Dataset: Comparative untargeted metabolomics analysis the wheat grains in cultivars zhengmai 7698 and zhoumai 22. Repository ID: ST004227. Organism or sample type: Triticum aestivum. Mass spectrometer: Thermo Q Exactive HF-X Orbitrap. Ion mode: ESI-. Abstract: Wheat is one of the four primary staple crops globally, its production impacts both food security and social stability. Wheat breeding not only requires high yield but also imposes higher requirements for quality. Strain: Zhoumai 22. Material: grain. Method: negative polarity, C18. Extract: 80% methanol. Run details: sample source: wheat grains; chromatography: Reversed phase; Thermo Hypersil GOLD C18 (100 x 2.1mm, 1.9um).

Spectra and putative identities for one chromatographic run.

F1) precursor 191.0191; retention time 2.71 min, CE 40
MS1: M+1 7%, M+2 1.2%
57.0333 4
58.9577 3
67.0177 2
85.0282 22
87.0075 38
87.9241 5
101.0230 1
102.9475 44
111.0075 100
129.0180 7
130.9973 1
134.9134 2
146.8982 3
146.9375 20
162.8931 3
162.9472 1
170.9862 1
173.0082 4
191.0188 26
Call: C6H8O7, seen as [M-H]-. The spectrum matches Citric acid, OC(=O)CC(O)(CC(=O)O)C(=O)O (MSI level 2).

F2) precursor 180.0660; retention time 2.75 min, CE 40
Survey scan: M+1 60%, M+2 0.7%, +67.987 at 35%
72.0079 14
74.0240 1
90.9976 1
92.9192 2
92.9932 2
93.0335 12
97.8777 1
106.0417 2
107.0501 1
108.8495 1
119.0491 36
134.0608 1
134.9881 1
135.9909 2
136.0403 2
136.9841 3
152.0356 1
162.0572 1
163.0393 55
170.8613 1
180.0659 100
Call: [M-H]- of Tyrosine (C9H11NO3); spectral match. NC(Cc1ccc(O)cc1)C(=O)O

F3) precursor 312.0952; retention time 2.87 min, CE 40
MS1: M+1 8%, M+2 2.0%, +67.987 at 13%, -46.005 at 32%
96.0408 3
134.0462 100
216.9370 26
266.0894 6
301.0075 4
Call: Composition C11H14N5O6-; not identified further. Confidence 0.95.

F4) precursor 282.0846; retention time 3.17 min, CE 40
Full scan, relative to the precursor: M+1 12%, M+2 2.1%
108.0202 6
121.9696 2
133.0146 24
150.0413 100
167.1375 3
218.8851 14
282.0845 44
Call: Main product ions: 150.0413 C5H4N5O-, 108.0202 C4H2N3O-. Composition C10H12N5O5-; not identified further. Likely class: Purine nucleosides. Confidence 1.00.

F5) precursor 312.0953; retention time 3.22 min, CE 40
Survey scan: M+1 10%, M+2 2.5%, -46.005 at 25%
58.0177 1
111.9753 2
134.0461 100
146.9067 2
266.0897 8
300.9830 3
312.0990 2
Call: Composition C11H14N5O6-; not identified further. Confidence 0.99.

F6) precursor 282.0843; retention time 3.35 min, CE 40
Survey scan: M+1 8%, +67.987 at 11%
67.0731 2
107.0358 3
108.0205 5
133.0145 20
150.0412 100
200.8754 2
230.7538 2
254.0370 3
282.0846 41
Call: Main product ions: 150.0412 C5H4N5O-, 108.0205 C4H2N3O-. Composition C10H12N5O5-; not identified further. Confidence 1.00.

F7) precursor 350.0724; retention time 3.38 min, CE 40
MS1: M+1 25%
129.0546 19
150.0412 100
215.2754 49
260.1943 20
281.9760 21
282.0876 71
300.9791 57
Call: Unassigned.

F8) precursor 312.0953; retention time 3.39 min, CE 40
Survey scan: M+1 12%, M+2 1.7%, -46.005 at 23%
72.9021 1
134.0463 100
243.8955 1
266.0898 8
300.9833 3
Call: Composition C11H14N5O6-; not identified further. Confidence 0.99.

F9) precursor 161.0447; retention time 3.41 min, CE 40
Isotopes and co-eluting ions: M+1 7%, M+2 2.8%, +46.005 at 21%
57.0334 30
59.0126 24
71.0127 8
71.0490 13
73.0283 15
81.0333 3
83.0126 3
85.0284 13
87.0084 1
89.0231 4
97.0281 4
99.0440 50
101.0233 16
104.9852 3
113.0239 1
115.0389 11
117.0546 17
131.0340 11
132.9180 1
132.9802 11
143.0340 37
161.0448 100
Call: Main product ions: 143.0340 C6H7O4-, 99.0440 C5H7O2-. Composition C6H9O5-; not identified further. Confidence 1.00.

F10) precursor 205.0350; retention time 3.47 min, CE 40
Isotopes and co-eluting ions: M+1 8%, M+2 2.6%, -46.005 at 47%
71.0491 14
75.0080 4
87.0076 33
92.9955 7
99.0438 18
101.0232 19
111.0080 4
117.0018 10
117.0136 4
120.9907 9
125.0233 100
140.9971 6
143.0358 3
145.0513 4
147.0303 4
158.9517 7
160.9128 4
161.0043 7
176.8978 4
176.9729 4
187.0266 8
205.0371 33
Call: Composition C7H9O7-; not identified further. Confidence 1.00.

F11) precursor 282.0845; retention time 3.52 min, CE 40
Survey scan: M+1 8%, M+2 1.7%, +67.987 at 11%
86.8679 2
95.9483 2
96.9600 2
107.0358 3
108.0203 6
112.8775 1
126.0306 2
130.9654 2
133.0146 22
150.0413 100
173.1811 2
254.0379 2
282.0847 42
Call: Fragments: 150.0413 C5H4N5O-, 108.0203 C4H2N3O-, 107.0358 C4H3N4-. C10H13N5O5, seen as [M-H]-. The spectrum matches Guanosine, N=c1nc(O)c2ncn(C3OC(CO)C(O)C3O)c2[nH]1 (MSI level 2). Isomers are not excluded.

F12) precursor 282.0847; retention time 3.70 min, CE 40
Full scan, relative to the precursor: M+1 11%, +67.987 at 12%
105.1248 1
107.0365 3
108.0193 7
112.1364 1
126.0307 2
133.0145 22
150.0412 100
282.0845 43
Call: [M-H]-, C10H13N5O5, n1(C2OC(CO)C(O)C2O)cnc2c(O)nc(=N)[nH]c21, Guanosine [level 2]

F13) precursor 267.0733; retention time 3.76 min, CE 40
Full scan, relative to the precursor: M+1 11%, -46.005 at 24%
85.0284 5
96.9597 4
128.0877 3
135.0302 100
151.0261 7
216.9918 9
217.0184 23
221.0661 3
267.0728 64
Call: Composition C10H11N4O5-; not identified further. Likely class: Purine nucleosides. Confidence 0.99.

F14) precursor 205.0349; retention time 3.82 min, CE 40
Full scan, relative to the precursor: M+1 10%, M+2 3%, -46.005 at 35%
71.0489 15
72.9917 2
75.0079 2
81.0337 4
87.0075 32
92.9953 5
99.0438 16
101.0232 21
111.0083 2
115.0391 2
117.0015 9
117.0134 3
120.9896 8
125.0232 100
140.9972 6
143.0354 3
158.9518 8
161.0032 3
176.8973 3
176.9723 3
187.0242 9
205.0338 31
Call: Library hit: 2-methylcitrate; C7H10O7; [M-H]-; CC(C(=O)O)C(O)(CC(=O)O)C(=O)O.

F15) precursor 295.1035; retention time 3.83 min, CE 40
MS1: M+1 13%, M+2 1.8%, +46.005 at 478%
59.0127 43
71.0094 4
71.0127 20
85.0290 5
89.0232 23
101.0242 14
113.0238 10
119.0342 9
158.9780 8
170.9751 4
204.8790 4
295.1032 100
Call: Fragment formulas: 89.0232 C3H5O3-, 71.0127 C3H3O2-, 59.0127 C2H3O2-. Composition C11H19O9-; not identified further. Confidence 1.00.

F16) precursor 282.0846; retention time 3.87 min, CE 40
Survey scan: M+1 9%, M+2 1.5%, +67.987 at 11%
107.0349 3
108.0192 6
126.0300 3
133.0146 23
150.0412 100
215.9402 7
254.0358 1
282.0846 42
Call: C10H13N5O5, seen as [M-H]-. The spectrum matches Guanosine, N=c1nc(O)c2ncn(C3OC(CO)C(O)C3O)c2[nH]1 (MSI level 2).

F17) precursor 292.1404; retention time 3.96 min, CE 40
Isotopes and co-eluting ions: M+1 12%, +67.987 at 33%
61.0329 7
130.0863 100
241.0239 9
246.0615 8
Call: Composition C12H22NO7-; not identified further. Confidence 0.98.

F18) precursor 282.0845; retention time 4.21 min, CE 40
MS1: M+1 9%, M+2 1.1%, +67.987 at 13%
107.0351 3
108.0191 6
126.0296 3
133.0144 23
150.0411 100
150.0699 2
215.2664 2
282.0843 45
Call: C10H13N5O5, seen as [M-H]-. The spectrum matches Guanosine, N=c1nc(O)c2ncn(C3OC(CO)C(O)C3O)c2[nH]1 (MSI level 2).

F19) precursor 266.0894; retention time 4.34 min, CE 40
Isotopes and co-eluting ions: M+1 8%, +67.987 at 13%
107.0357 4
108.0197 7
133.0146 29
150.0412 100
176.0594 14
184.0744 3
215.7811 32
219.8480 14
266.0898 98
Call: Fragments: 150.0412 C5H4N5O-, 108.0197 C4H2N3O-, 107.0357 C4H3N4-. Neutral formula C10H13N5O4 ([M-H]-); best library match 2'-Deoxyguanosine, SMILES N=c1nc(O)c2ncn(C3CC(O)C(CO)O3)c2[nH]1.

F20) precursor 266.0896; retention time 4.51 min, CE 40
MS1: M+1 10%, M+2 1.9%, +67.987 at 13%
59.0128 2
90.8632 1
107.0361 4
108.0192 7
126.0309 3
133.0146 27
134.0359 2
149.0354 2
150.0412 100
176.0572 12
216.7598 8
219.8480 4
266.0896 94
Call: Main product ions: 176.0572 C7H6N5O-, 150.0412 C5H4N5O-. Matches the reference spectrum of 2'-Deoxyguanosine. Formula C10H13N5O4, ion [M-H]-, structure N=c1nc(O)c2ncn(C3CC(O)C(CO)O3)c2[nH]1.

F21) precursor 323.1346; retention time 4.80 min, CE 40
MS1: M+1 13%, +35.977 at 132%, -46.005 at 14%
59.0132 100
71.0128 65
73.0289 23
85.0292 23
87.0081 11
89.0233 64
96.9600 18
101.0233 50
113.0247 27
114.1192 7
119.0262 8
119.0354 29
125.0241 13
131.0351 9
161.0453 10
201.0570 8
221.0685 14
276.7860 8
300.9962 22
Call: Composition C13H23O9-; not identified further. Confidence 1.00.

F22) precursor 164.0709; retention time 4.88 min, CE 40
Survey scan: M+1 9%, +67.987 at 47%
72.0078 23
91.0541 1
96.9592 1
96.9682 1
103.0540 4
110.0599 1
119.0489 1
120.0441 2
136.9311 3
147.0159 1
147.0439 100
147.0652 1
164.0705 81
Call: Main product ions: 147.0439 C9H7O2-, 103.0540 C8H7-, 72.0078 C2H2NO2-. Best structure, with high confidence: Phenylalanine, NC(Cc1ccccc1)C(=O)O (C9H11NO2, [M-H]-). Confidence 0.97.
Possible structures for C9H11NO2 [M-H]- (probability): 97% Phenylalanine, NC(Cc1ccccc1)C(=O)O | 3% other

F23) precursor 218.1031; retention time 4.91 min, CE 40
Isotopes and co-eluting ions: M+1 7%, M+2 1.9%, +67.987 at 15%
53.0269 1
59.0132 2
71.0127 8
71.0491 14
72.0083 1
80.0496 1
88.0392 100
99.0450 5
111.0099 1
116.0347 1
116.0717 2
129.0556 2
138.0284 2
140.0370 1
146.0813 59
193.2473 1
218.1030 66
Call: Fragment formulas: 146.0813 C6H12NO3-, 116.0717 C5H10NO2-, 99.0450 C5H7O2-, 88.0392 C3H6NO2-, 71.0491 C4H7O-, 71.0127 C3H3O2-. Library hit: pantothenic acid; C9H17NO5; [M-H]-; CC(C)(CO)C(O)C(=O)NCCC(=O)O. Regioisomers cannot be ruled out by MS2.

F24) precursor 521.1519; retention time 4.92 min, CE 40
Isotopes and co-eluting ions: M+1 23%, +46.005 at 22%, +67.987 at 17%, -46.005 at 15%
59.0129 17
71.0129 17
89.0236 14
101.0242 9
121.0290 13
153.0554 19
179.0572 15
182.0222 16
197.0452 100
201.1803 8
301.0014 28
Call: Composition C21H29O15-; not identified further. Confidence 0.99.

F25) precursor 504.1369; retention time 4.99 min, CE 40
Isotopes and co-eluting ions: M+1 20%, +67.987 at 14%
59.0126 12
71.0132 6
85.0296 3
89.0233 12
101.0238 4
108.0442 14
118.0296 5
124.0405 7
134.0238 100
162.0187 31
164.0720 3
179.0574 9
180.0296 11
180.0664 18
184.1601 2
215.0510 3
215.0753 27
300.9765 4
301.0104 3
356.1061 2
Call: Main product ions: 215.0753 C6H15O8-, 180.0664 C9H10NO3-, 134.0238 C7H4NO2-. DIBOA + O-Hex-Hex, O=C1C(OC2OC(CO)C(OC3OC(CO)C(O)C(O)C3O)C(O)C2O)Oc2ccccc2N1O or a close isomer (C20H27NO14, [M-H]-). Confidence 0.95.
Possible structures for C20H27NO14 [M-H]- (probability): 13% DIBOA + O-Hex-Hex, O=C1C(OC2OC(CO)C(OC3OC(CO)C(O)C(O)C3O)C(O)C2O)Oc2ccccc2N1O | 6% O=C1C(OC2OC(CO)C(O)C(OC3OC(CO)C(O)C(O)C3O)C2O)Oc2ccccc2N1O (in silico) | 81% other
